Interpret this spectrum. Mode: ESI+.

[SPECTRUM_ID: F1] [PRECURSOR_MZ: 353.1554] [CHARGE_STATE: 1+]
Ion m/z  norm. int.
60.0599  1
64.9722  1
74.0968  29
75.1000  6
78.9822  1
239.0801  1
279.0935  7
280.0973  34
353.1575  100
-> Unassigned. Retention time: 8.9 min.

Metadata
Organism: Bacteroides thetaiotaomicron
MS platform: Q Exactive
Preparation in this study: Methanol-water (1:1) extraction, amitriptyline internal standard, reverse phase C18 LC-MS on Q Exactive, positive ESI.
Extract: methanol-water (1:1)
Setting: anaerobic
Time: 6 h
Treatment: reference chemical mix
Medium: diluted BHI
Strain: VPI-5482
Material: culture supernatant
Method: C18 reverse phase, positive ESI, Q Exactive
Dose: 10 uL
Data set: Bacteroides thetaiotaomicron
Keywords: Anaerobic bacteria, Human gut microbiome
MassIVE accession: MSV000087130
